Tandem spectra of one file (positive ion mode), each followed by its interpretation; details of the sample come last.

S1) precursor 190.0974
- INTENSE [above 20% of base peak]: 190.0961 [C10H12N3O+ precursor]	148.0869 [C8H10N3+ (loss of C2H2O)]	107.0604 [C6H7N2+ (loss of C4H5NO)]
- MODERATE [5-20%]: 173.0830	172.0867 [C10H10N3+ (loss of H2O)]	149.0815	149.0701 [C8H9N2O+ (loss of C2H3N)]	108.0552 [C5H6N3+ (loss of C5H6O)]
- FAINT [below 5%]: 162.1023 [C9H12N3+ (loss of CO)]	150.0653 [C7H8N3O+ (loss of C3H4)]	149.1070	147.0905	125.0711 [C6H9N2O+ (loss of C4H3N)]	83.0604 [C4H7N2+]
Annotation?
Composition C10H12N3O+; not identified further. Estimated probability 1.00. It comes off at 345 s.

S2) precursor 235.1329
- INTENSE [above 20% of base peak]: 235.1326 [C14H19O3+ precursor]
- MODERATE [5-20%]: 230.8537	179.0708 [C10H11O3+ (loss of C4H8)]	161.0599 [C10H9O2+ (loss of C4H10O)]	147.1748	57.0704 [C4H9+]
- FAINT [below 5%]: 119.8982
Which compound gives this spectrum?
Composition C14H19O3+; not identified further. Estimated probability 1.00. It comes off at 145 s.

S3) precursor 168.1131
- INTENSE [above 20% of base peak]: 168.1125 [C8H14N3O+ precursor]	150.1025 [C8H12N3+ (loss of H2O)]	127.0861 [C6H11N2O+ (loss of C2H3N)]	126.1023 [C6H12N3+ (loss of C2H2O)]	126.0770	125.0822	117.9594	109.0760 [C6H9N2+ (loss of C2H5NO)]	86.0601 [C4H8NO+ (loss of C4H6N2)]
- MODERATE [5-20%]: 151.0859 [C8H11N2O+ (loss of NH3)]	125.1073 [C7H13N2+ (loss of HNCO)]	110.0601 [C6H8NO+ (loss of C2H6N2)]	84.0558 [C3H6N3+ (loss of C5H8O)]	59.0608 [C2H7N2+]
What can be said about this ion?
Composition C8H14N3O+; not identified further. Estimated probability 0.99. It comes off at 353 s.

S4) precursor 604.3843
- INTENSE [above 20% of base peak]: 263.1638 [C16H23O3+]	207.1010 [C12H15O3+]	177.1273 [C12H17O+]	87.0441 [C4H7O2+]
- MODERATE [5-20%]: 163.0760 [C10H11O2+]	121.0651 [C8H9O+]
What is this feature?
Cc1cc(CCC(=O)OCCOCCOCCOC(=O)CCc2cc(C)c(O)c(C(C)(C)C)c2)cc(C(C)(C)C)c1O or a close isomer (C34H50O8, [M+NH4]+). Likely class: Benzene and substituted derivatives. Estimated probability 0.94. It comes off at 157 s.
Ranked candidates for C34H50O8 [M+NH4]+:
Cc1cc(CCC(=O)OCCOCCOCCOC(=O)CCc2cc(C)c(O)c(C(C)(C)C)c2)cc(C(C)(C)C)c1O 0.43
none of these 0.57

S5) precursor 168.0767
- INTENSE [above 20% of base peak]: 168.0766 [C7H10N3O2+ precursor]	150.0662 [C7H8N3O+ (loss of H2O)]	126.0663 [C5H8N3O+ (loss of C2H2O)]
- MODERATE [5-20%]: 128.0457 [C4H6N3O2+ (loss of C3H4)]	127.0617	127.0511 [C5H7N2O2+ (loss of C2H3N)]	117.9595	86.9412
- FAINT [below 5%]: 127.9678	125.0822	104.9518	102.9563	59.0609 [C2H7N2+]
Best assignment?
C7H10N3O2+; most likely C7H9N3O2 as [M+H]+. No structure assigned. Estimated probability 0.94. It comes off at 341 s.
Ranked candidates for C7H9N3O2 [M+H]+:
N-(6-methoxypyrimidin-4-yl)acetamide, COc1cc(NC(C)=O)ncn1 0.06
CC(=O)c1c(N)nc(C)[nH]c1=O (in silico) 0.04
N-(2-methyl-6-oxo-1H-pyrimidin-4-yl)acetamide, CC(=O)Nc1cc(=O)[nH]c(C)n1 (in silico) 0.03
none of these 0.87

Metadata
Instrument: Q Exactive
Sample: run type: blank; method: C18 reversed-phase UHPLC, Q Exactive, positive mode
Project: SEED - Rat Cecum
